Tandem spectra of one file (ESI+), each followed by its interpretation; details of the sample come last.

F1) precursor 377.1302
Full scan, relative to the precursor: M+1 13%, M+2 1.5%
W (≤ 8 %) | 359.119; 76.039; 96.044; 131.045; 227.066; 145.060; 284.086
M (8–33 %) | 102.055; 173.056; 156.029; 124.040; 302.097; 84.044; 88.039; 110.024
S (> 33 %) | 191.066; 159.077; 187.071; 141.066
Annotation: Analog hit: Epitalon | CC(N)C(=O)NC(CCC(=O)O)C(=O)NC(CC(=O)O)C(=O)NCC(=O)O | [M+H]+ | delta -14.0157 | -CH2. Likely C13H20N4O9, observed as [M+H]+. The formula is firmer than the structure. Eluted at 0.8 min. Collision energy 32.
Fragment ions: 76.039: C2H6NO2+ | 84.044: C4H6NO+ | 88.039: C3H6NO2+ | 96.044: C5H6NO+ | 102.055: C4H8NO2+ | 110.024: C5H4NO2+ | 131.045: C4H7N2O3+ | 141.066: C6H9N2O2+ | 156.029: C6H6NO4+ | 159.077: C6H11N2O3+ | 173.056: C6H9N2O4+ | 187.071: C7H11N2O4+ | 191.066: C6H11N2O5+ | 227.066: C9H11N2O5+

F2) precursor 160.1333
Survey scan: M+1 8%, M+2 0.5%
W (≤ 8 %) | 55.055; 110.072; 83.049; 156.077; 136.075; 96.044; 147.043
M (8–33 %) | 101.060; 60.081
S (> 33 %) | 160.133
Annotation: Composition C8H18NO2+; not identified further. Estimated probability 1.00. Eluted at 0.8 min. Collision energy 32.
Fragment ions: 55.055: C4H7+ | 60.081: C3H10N+ | 83.049: C5H7O+ (loss of C3H11NO) | 101.060: C5H9O2+ (loss of C3H9N) | 160.133: precursor

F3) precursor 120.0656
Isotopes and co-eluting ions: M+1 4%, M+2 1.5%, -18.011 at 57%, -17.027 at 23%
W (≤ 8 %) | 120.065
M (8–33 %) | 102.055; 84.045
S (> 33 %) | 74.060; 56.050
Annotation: Composition C4H10NO3+; not identified further. Class: Carboxylic acids and derivatives. Estimated probability 1.00. Eluted at 0.8 min. Collision energy 32.
Fragment ions: 56.050: C3H6N+ (loss of CH2O2 + H2O) | 74.060: C3H8NO+ (loss of CH2O2) | 84.045: C4H6NO+ (loss of 2 H2O) | 102.055: C4H8NO2+ (loss of H2O) | 120.065: precursor

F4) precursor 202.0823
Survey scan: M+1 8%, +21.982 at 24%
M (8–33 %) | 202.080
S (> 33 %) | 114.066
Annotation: Composition C7H12N3O4+; not identified further. Estimated probability 1.00. Eluted at 0.8 min. Collision energy 32.
Fragment ions: 114.066: C4H8N3O+ (loss of C3H4O3) | 202.080: precursor

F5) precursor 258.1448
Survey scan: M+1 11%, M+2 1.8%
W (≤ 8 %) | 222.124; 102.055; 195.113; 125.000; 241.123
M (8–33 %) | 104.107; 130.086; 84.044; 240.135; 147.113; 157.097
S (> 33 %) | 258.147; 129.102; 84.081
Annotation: No annotation. Eluted at 0.8 min. Collision energy 32.

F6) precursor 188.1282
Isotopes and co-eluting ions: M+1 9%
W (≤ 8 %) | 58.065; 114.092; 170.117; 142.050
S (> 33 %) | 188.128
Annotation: Composition C9H18NO3+; not identified further. Estimated probability 0.99. Eluted at 0.8 min. Collision energy 32.
Fragment ions: 58.065: C3H8N+ | 114.092: C6H12NO+ (loss of C3H6O2) | 170.117: C9H16NO2+ (loss of H2O) | 188.128: precursor

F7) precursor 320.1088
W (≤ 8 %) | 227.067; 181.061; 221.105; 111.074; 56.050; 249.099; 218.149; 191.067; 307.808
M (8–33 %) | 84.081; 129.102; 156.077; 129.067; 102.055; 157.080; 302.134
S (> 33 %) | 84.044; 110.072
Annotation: C11H18N3O8+; most likely C11H17N3O8 as [M+H]+. No structure assigned. Estimated probability 0.96. Eluted at 0.9 min. Collision energy 32.
Fragment ions: 56.050: C3H6N+ | 84.044: C4H6NO+ | 84.081: C5H10N+ | 102.055: C4H8NO2+ | 110.072: C5H8N3+ | 129.067: C5H9N2O2+ | 129.102: C6H13N2O+ | 156.077: C6H10N3O2+ | 181.061: C8H9N2O3+ | 191.067: C6H11N2O5+ | 227.067: C9H11N2O5+ (loss of C2H7NO3)
Chance of each structure for C11H17N3O8 [M+H]+: Glutamyl-aspartyl-glycine, NC(CCC(=O)O)C(=O)NC(CC(=O)O)C(=O)NCC(=O)O 38% | other 62%

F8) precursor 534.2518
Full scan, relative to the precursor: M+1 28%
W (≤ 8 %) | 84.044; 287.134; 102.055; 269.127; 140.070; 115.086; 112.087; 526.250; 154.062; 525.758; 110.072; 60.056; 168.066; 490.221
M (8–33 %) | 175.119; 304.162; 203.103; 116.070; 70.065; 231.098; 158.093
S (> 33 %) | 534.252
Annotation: Composition C20H36N7O10+; not identified further. Class: Polypeptides. Estimated probability 1.00. Eluted at 0.9 min. Collision energy 32.
Fragment ions: 70.065: C4H8N+ | 84.044: C4H6NO+ | 102.055: C4H8NO2+ | 110.072: C5H8N3+ | 112.087: C5H10N3+ | 115.086: C5H11N2O+ | 116.070: C5H10NO2+ | 140.070: C7H10NO2+ | 154.062: C6H8N3O2+ | 158.093: C6H12N3O2+ | 168.066: C8H10NO3+ | 175.119: C6H15N4O2+ | 203.103: C8H15N2O4+ | 231.098: C9H15N2O5+ | 269.127: C14H15N5O+• | 287.134: C10H23O9+ | 304.162: C11H22N5O5+ | 534.252: precursor

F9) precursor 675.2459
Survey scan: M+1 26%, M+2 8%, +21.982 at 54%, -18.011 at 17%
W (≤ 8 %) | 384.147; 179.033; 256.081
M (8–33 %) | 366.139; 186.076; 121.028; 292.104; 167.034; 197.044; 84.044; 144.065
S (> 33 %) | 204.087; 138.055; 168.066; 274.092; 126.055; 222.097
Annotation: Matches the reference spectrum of 3'-SLN. Formula C25H42N2O19, ion [M+H]+, structure CC(=O)NC1C(O)OC(CO)C(OC2OC(CO)C(O)C(OC3(C(=O)O)CC(O)C(NC(C)=O)C(C(O)C(O)CO)O3)C2O)C1O. The spectrum does not separate it from 6'-SLN (CC(=O)NC1C(O)OC(CO)C(OC2OC(COC3(C(=O)O)CC(O)C(NC(C)=O)C(C(O)C(O)CO)O3)C(O)C(O)C2O)C1O). (Organic oxygen compounds > Organooxygen compounds). Eluted at 0.9 min. Collision energy 32.
Fragment ions: 84.044: C4H6NO+ | 121.028: C7H5O2+ | 126.055: C6H8NO2+ | 138.055: C7H8NO2+ | 144.065: C6H10NO3+ | 167.034: C8H7O4+ | 168.066: C8H10NO3+ | 179.033: C9H7O4+ | 186.076: C8H12NO4+ | 197.044: C9H9O5+ | 204.087: C8H14NO5+ | 222.097: C8H16NO6+ | 256.081: C11H14NO6+ | 274.092: C11H16NO7+ | 292.104: C11H18NO8+ | 366.139: C14H24NO10+

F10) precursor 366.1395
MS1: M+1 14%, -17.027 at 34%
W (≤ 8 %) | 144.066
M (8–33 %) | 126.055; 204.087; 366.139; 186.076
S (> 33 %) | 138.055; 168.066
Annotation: Composition C14H24NO10+; not identified further. Class: Organooxygen compounds. Estimated probability 1.00. Eluted at 0.9 min. Collision energy 32.
Fragment ions: 126.055: C6H8NO2+ | 138.055: C7H8NO2+ | 144.066: C6H10NO3+ | 168.066: C8H10NO3+ | 186.076: C8H12NO4+ | 204.087: C8H14NO5+ | 366.139: precursor

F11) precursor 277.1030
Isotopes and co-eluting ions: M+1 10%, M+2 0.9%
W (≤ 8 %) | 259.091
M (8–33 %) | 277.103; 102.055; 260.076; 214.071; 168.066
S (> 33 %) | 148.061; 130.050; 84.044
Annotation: [M+H]+, C10H16N2O7, NC(CCC(=O)NC(CCC(=O)O)C(=O)O)C(=O)O, .gamma.-Glutamyl-L-glutamic Acid [level 2]. Belongs to Organic acids and derivatives / Carboxylic acids and derivatives. Eluted at 0.9 min. Collision energy 32.
Fragment ions: 84.044: C4H6NO+ | 102.055: C4H8NO2+ | 130.050: C5H8NO3+ | 148.061: C5H10NO4+ | 168.066: C8H10NO3+ | 214.071: C9H12NO5+ (loss of CH5NO2) | 260.076: C10H14NO7+ (loss of NH3) | 277.103: precursor

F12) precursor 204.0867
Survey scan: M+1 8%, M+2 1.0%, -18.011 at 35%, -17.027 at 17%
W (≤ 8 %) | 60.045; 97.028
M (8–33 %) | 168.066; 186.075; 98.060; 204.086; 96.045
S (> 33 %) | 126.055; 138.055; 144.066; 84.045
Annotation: Composition C8H14NO5+; not identified further. Class: Organooxygen compounds. Estimated probability 1.00. Eluted at 0.9 min. Collision energy 32.
Fragment ions: 60.045: C2H6NO+ | 84.045: C4H6NO+ | 96.045: C5H6NO+ | 97.028: C5H5O2+ | 98.060: C5H8NO+ | 126.055: C6H8NO2+ (loss of C2H6O3) | 138.055: C7H8NO2+ (loss of CH6O3) | 144.066: C6H10NO3+ (loss of C2H4O2) | 168.066: C8H10NO3+ (loss of 2 H2O) | 186.075: C8H12NO4+ (loss of H2O) | 204.086: precursor

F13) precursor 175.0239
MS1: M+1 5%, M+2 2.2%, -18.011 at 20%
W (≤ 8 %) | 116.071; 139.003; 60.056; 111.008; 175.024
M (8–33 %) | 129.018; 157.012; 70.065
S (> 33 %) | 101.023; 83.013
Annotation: Composition C6H7O6+; not identified further. Estimated probability 1.00. Eluted at 0.9 min. Collision energy 32.
Fragment ions: 83.013: C4H3O2+ (loss of C2H4O4) | 101.023: C4H5O3+ (loss of C2H2O3) | 111.008: C5H3O3+ (loss of CH2O2 + H2O) | 129.018: C5H5O4+ (loss of CH2O2) | 175.024: precursor

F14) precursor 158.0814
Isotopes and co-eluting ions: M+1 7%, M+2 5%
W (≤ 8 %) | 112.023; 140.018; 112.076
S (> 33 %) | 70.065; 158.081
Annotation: Composition C7H12NO3+; not identified further. Class: Carboxylic acids and derivatives. Estimated probability 1.00. Eluted at 0.9 min. Collision energy 32.
Fragment ions: 70.065: C4H8N+ (loss of C3H4O3) | 112.076: C6H10NO+ (loss of CH2O2) | 158.081: precursor

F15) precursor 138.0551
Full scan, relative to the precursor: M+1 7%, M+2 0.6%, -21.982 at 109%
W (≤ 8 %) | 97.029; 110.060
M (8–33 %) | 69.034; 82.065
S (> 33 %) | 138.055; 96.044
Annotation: Composition C7H8NO2+; not identified further. Possibly formed in the source. Estimated probability 1.00. Eluted at 0.9 min. Collision energy 32.
Fragment ions: 69.034: C4H5O+ (loss of C3H3NO) | 82.065: C5H8N+ (loss of C2O2) | 96.044: C5H6NO+ (loss of C2H2O) | 97.029: C5H5O2+ (loss of C2H3N) | 110.060: C6H8NO+ (loss of CO) | 138.055: precursor

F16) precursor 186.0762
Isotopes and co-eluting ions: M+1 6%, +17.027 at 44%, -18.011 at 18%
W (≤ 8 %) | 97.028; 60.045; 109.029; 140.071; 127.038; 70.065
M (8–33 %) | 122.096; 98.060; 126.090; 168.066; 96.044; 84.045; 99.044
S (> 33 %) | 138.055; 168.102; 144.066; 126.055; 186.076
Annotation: Composition C8H12NO4+; not identified further. Class: Organooxygen compounds. Possibly formed in the source. Estimated probability 1.00. Eluted at 0.9 min. Collision energy 32.
Fragment ions: 60.045: C2H6NO+ | 70.065: C4H8N+ | 84.045: C4H6NO+ | 96.044: C5H6NO+ (loss of C3H6O3) | 97.028: C5H5O2+ (loss of C3H7NO2) | 98.060: C5H8NO+ (loss of C3H4O3) | 99.044: C5H7O2+ (loss of C3H5NO2) | 109.029: C6H5O2+ (loss of C2H7NO2) | 126.055: C6H8NO2+ (loss of C2H4O2) | 127.038: C6H7O3+ (loss of C2H5NO) | 138.055: C7H8NO2+ (loss of CH4O2) | 140.071: C7H10NO2+ (loss of CH2O2) | 144.066: C6H10NO3+ (loss of C2H2O) | 168.066: C8H10NO3+ (loss of H2O) | 186.076: precursor

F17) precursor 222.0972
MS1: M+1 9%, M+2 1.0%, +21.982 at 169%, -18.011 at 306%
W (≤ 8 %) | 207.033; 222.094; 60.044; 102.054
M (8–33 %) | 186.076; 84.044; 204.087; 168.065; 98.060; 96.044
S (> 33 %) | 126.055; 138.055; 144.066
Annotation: Putatively N-acetylglucosamine (C8H15NO6, [M+H]+): CC(O)=NC1C(O)OC(CO)C(O)C1O The isomer N-Acetyl-D-Mannosamine (CC(O)=NC(C=O)C(O)C(O)C(O)CO) fits about as well. Belongs to Organic oxygen compounds > Organooxygen compounds. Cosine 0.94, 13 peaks. Eluted at 0.9 min. Collision energy 32.
Fragment ions: 60.044: C2H6NO+ | 84.044: C4H6NO+ | 96.044: C5H6NO+ | 98.060: C5H8NO+ | 102.054: C4H8NO2+ | 126.055: C6H8NO2+ (loss of C2H8O4) | 138.055: C7H8NO2+ (loss of CH8O4) | 144.066: C6H10NO3+ (loss of C2H6O3) | 168.065: C8H10NO3+ (loss of 3 H2O) | 186.076: C8H12NO4+ (loss of 2 H2O) | 204.087: C8H14NO5+ (loss of H2O)

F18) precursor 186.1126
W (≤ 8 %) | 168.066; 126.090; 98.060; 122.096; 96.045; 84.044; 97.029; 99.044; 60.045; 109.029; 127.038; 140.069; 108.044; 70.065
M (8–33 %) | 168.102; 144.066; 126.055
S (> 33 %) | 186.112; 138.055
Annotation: Composition C9H16NO3+; not identified further. Estimated probability 0.99. Eluted at 0.9 min. Collision energy 32.
Fragment ions: 60.045: C2H6NO+ | 70.065: C4H8N+ | 84.044: C4H6NO+ | 96.045: C5H6NO+ (loss of C4H10O2) | 97.029: C5H5O2+ (loss of C4H11NO) | 98.060: C5H8NO+ (loss of C4H8O2) | 99.044: C5H7O2+ (loss of C4H9NO) | 108.044: C6H6NO+ (loss of C3H10O2) | 109.029: C6H5O2+ (loss of C3H11NO) | 122.096: C8H12N+ (loss of CH2O2 + H2O) | 126.055: C6H8NO2+ (loss of C3H8O) | 138.055: C7H8NO2+ (loss of C2H8O) | 144.066: C6H10NO3+ (loss of C3H6) | 168.102: C9H14NO2+ (loss of H2O) | 186.112: precursor

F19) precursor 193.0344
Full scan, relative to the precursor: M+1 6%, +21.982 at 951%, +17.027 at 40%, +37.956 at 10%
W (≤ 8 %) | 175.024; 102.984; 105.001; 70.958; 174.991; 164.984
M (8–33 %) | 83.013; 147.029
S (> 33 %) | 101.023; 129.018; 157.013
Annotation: C6H9O7+; most likely C6H8O7 as [M+H]+. No structure assigned. Class: Carboxylic acids and derivatives. Estimated probability 0.98. Eluted at 0.9 min. Collision energy 32.
Fragment ions: 83.013: C4H3O2+ | 101.023: C4H5O3+ (loss of C2H4O4) | 129.018: C5H5O4+ (loss of CH2O2 + H2O) | 147.029: C5H7O5+ (loss of CH2O2) | 157.013: C6H5O5+ (loss of 2 H2O) | 175.024: C6H7O6+ (loss of H2O)
Chance of each structure for C6H8O7 [M+H]+: 3-hydroxypropane-1,1,3-tricarboxylic acid, O=C(O)C(O)CC(C(=O)O)C(=O)O 12% | Isocitric acid, O=C(O)CC(C(=O)O)C(O)C(=O)O 12% | 2-(formyloxymethyl)-3-hydroxybutanedioic acid, O=COCC(C(=O)O)C(O)C(=O)O 7% | Citric acid, O=C(O)CC(O)(CC(=O)O)C(=O)O 7% | 5-dehydro-4-deoxy-glucaric acid, O=C(O)C(=O)CC(O)C(O)C(=O)O 6% | other 56%

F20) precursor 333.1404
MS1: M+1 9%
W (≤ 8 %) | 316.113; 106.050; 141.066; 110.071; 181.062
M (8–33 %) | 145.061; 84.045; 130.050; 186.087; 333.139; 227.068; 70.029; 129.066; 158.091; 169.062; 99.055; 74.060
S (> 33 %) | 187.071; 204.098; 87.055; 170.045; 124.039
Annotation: C12H21N4O7+; most likely C12H20N4O7 as [M+H]+. No structure assigned. Class: Carboxylic acids and derivatives. Estimated probability 1.00. Eluted at 0.9 min. Collision energy 32.
Fragment ions: 70.029: C3H4NO+ | 74.060: C3H8NO+ | 84.045: C4H6NO+ | 87.055: C3H7N2O+ | 99.055: C4H7N2O+ | 106.050: C3H8NO3+ | 110.071: C5H8N3+ | 124.039: C6H6NO2+ | 129.066: C5H9N2O2+ | 130.050: C5H8NO3+ | 141.066: C6H9N2O2+ | 145.061: C5H9N2O3+ | 170.045: C7H8NO4+ | 181.062: C8H9N2O3+ | 186.087: C7H12N3O3+ | 187.071: C7H11N2O4+ | 204.098: C7H14N3O4+ | 316.113: C12H18N3O7+ (loss of NH3) | 333.139: precursor
Chance of each structure for C12H20N4O7 [M+H]+: CC(NC(=O)C(CC(N)=O)NC(=O)CCC(N)C(=O)O)C(=O)O (in silico) 11% | other 89%

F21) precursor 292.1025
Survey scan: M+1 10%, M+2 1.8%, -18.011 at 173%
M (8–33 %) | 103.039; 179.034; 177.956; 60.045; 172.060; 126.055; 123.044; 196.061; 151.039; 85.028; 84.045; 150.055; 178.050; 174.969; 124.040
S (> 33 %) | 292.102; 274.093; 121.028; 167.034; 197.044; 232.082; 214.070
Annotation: Composition C11H18NO8+; not identified further. Estimated probability 1.00. Eluted at 0.9 min. Collision energy 32.
Fragment ions: 60.045: C2H6NO+ | 84.045: C4H6NO+ | 85.028: C4H5O2+ | 103.039: C4H7O3+ | 121.028: C7H5O2+ | 123.044: C7H7O2+ | 124.040: C6H6NO2+ | 126.055: C6H8NO2+ | 150.055: C8H8NO2+ | 151.039: C8H7O3+ | 167.034: C8H7O4+ | 178.050: C9H8NO3+ | 179.034: C9H7O4+ | 196.061: C9H10NO4+ (loss of C2H8O4) | 197.044: C9H9O5+ (loss of C2H9NO3) | 214.070: C9H12NO5+ (loss of C2H6O3) | 232.082: C9H14NO6+ (loss of C2H4O2) | 274.093: C11H16NO7+ (loss of H2O) | 292.102: precursor

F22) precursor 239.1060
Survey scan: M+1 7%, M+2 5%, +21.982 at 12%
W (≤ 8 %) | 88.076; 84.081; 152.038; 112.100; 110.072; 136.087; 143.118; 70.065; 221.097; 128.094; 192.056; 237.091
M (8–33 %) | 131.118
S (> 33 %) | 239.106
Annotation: [M+H]+, C8H18N2O4S, O=S(=O)([O-])CCN1CC[NH+](CCO)CC1, 4-(2-Hydroxyethyl)-1-piperazineethanesulfonic acid [level 2]. Belongs to Diazinanes. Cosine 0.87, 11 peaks. Eluted at 0.9 min. Collision energy 32.
Fragment ions: 70.065: C4H8N+ | 84.081: C5H10N+ | 88.076: C4H10NO+ | 131.118: C6H15N2O+ | 143.118: C7H15N2O+ (loss of CH4O3S) | 152.038: C4H10NO3S+ (loss of C4H9NO) | 221.097: C8H17N2O3S+ (loss of H2O) | 239.106: precursor

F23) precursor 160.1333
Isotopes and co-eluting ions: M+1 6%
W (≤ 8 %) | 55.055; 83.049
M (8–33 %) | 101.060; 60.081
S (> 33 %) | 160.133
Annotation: Composition C8H18NO2+; not identified further. Estimated probability 1.00. Eluted at 0.9 min. Collision energy 32.
Fragment ions: 55.055: C4H7+ | 60.081: C3H10N+ | 83.049: C5H7O+ (loss of C3H11NO) | 101.060: C5H9O2+ (loss of C3H9N) | 160.133: precursor

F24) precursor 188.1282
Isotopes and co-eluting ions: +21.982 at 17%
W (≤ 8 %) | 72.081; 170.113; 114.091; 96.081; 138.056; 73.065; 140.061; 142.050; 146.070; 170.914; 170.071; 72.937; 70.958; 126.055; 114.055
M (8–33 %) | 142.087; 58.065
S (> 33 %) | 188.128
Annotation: Composition C9H18NO3+; not identified further. Estimated probability 0.97. Eluted at 0.9 min. Collision energy 32.
Fragment ions: 58.065: C3H8N+ | 72.081: C4H10N+ | 73.065: C4H9O+ | 96.081: C6H10N+ (loss of C3H8O3) | 114.055: C5H8NO2+ (loss of C4H10O) | 114.091: C6H12NO+ (loss of C3H6O2) | 126.055: C6H8NO2+ (loss of C3H10O) | 142.087: C7H12NO2+ (loss of C2H6O) | 188.128: precursor

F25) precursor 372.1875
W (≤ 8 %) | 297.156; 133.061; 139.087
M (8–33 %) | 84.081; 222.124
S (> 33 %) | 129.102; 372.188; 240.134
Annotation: C15H26N5O6+; most likely C15H25N5O6 as [M+H]+. No structure assigned. Class: Polypeptides. Estimated probability 0.97. Eluted at 0.9 min. Collision energy 32.
Fragment ions: 84.081: C5H10N+ | 129.102: C6H13N2O+ | 133.061: C4H9N2O3+ | 139.087: C7H11N2O+ | 222.124: C11H16N3O2+ | 240.134: C11H18N3O3+ | 297.156: C13H21N4O4+ (loss of C2H5NO2) | 372.188: precursor
Chance of each structure for C15H25N5O6 [M+H]+: NCCCCC(NC(=O)C1CCC(=O)N1)C(=O)NCC(=O)NCC(=O)O (in silico) 20% | other 80%

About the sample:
Species: Homo sapiens
Instrument: Thermo Q Exactive HF-X Orbitrap
This injection: material: seminal plasma; clinical group: normal semen quality; birth outcome: Not-live birth; seminal quality: NSQ; chromatography: Reversed phase; Acquity UPLC HSS T3 C18 (100 x 2.1mm, 1.8um)
Project: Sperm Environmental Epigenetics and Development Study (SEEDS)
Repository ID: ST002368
